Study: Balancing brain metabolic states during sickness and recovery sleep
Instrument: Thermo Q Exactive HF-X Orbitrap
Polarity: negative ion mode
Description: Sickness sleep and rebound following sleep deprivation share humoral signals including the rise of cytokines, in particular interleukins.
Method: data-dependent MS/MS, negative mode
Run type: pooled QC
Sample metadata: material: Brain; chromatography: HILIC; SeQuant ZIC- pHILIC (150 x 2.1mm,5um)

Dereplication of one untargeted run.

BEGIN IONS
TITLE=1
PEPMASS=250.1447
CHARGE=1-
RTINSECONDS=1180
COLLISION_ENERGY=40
250.1449 100 C14H20NO3- (precursor)
234.1128 2 C13H16NO3- (CH4 lost)
218.1181 3 C13H16NO2- (CH4O lost)
179.0585 3 C9H9NO3-•
178.0507 12 C9H8NO3- (C5H12 lost)
65.0553 1
END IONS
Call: C14H20NO3-; most likely C14H21NO3 as [M-H]-. No structure assigned.

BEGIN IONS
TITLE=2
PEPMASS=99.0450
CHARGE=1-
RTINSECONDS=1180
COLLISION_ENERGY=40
99.0451 75 C5H7O2- (precursor)
89.0327 13
71.0500 16 C4H7O- (CO lost)
57.0343 100 C3H5O- (C2H2O lost)
END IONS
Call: C5H7O2-; most likely C5H8O2 as [M-H]-. No structure assigned.
Chance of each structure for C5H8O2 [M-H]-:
- CCC(=O)C(C)=O, p=35%
- Acetylacetone, CC(=O)CC(C)=O, p=5%
- 4-hydroxy-3-penten-2-one, CC(=O)C=C(C)O, p=4%
- not listed, p=56%

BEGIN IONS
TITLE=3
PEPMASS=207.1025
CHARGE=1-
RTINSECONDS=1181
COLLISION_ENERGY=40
207.1025 64 C12H15O3- (precursor)
197.8951 11
196.9480 4
161.8856 4
137.0243 100 C7H5O3- (C5H10 lost)
134.1686 5
126.9291 13
93.0344 86 C6H5O- (C6H10O2 lost)
91.0191 6
85.0656 16 C5H9O- (C7H6O2 lost)
78.9588 11
END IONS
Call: C12H15O3-; most likely C12H16O3 as [M-H]-. No structure assigned. Likely class: Benzene and substituted derivatives.
Chance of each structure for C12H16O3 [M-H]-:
- Isoamyl salicylate, CC(C)CCOC(=O)c1ccccc1O, p=36%
- Amyl salicylate, CCCCCOC(=O)c1ccccc1O, p=21%
- 2-methylbutyl 2-hydroxybenzoate, CCC(C)COC(=O)c1ccccc1O, p=4%
- not listed, p=39%

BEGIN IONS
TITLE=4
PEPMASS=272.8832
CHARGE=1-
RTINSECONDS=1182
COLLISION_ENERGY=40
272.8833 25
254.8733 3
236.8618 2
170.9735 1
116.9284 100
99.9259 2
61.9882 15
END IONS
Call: Unassigned.

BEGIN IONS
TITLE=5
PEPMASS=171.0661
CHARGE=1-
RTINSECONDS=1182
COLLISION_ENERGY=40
171.0655 43 C8H11O4- (precursor)
127.1126 25
127.0764 100 C7H11O2- (CO2 lost)
115.8449 9
109.0658 11 C7H9O- (CH2O3 lost)
96.9597 41
83.0501 16 C5H7O- (C3H4O3 lost)
71.0501 10 C4H7O- (C4H4O3 lost)
59.0135 16 C2H3O2- (C6H8O2 lost)
END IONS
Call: The ion is C8H11O4-.

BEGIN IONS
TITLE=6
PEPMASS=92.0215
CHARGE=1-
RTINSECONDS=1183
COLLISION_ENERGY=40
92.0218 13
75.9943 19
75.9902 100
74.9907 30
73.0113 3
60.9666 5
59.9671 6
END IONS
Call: Not annotated.

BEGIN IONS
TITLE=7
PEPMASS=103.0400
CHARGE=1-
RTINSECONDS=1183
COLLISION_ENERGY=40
103.0398 100 C4H7O3- (precursor)
78.9536 26
71.0500 45
59.0136 54 C2H3O2- (C2H4O lost)
57.0342 90 C3H5O- (CH2O2 lost)
END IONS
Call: The ion is C4H7O3-.

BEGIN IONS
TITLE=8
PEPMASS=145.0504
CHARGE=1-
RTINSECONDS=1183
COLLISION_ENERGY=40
145.0505 62 C6H9O4- (precursor)
101.0606 100 C5H9O2- (CO2 lost)
100.9258 55
99.0814 49
83.0500 64 C5H7O- (CH2O3 lost)
END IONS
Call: The ion is C6H9O4-. Likely class: Fatty Acyls.

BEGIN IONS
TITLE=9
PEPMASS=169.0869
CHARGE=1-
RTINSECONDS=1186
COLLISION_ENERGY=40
169.0859 12 C9H13O3- (precursor)
125.0970 100 C8H13O- (CO2 lost)
93.0808 3
71.0138 5 C3H3O2- (C6H10O lost)
57.0343 5 C3H5O- (C6H8O2 lost)
56.0276 3
END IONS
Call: C9H13O3-; most likely C9H14O3 as [M-H]-. No structure assigned.
Chance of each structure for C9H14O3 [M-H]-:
- CC(=O)C1CC(C(=O)O)C1(C)C, p=7%
- 2,2-dimethyl-4-oxocyclohexane-1-carboxylic acid, CC1(C)CC(=O)CCC1C(=O)O, p=7%
- 3,3-dimethyl-4-oxocyclohexane-1-carboxylic acid, CC1(C)CC(C(=O)O)CCC1=O, p=5%
- 2,2-dimethyl-5-oxocyclohexane-1-carboxylic acid, CC1(C)CCC(=O)CC1C(=O)O, p=4%
- 1-methyl-2-oxabicyclo[2.2.2]octane-3-carboxylic acid, CC12CCC(CC1)C(C(=O)O)O2, p=3%
- not listed, p=74%

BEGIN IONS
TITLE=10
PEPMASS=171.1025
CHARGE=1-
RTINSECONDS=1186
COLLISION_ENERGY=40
171.1041 100 C9H15O3- (precursor)
154.9619 6
145.0982 6
127.1126 17 C8H15O- (CO2 lost)
127.0764 81 C7H11O2- (C2H4O lost)
125.0966 7 C8H13O- (CH2O2 lost)
96.9599 32
78.9588 7
78.9186 7
72.9155 6
59.0136 11 C2H3O2- (C7H12O lost)
END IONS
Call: The ion is C9H15O3-.

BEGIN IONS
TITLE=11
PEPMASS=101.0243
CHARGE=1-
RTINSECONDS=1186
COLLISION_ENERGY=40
101.0243 67 C4H5O3- (precursor)
60.9928 61 CHO3- (C3H4 lost)
57.0342 100 C3H5O- (CO2 lost)
56.9956 67
54.0197 66
END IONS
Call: The ion is C4H5O3-.

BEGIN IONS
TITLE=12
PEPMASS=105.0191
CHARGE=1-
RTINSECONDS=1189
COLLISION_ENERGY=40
105.0190 22 C3H5O4- (precursor)
98.9535 11
78.9589 54
61.0293 36 C2H5O2- (CO2 lost)
59.9964 19
59.0136 100 C2H3O2- (CH2O2 lost)
END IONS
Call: The ion is C3H5O4-.
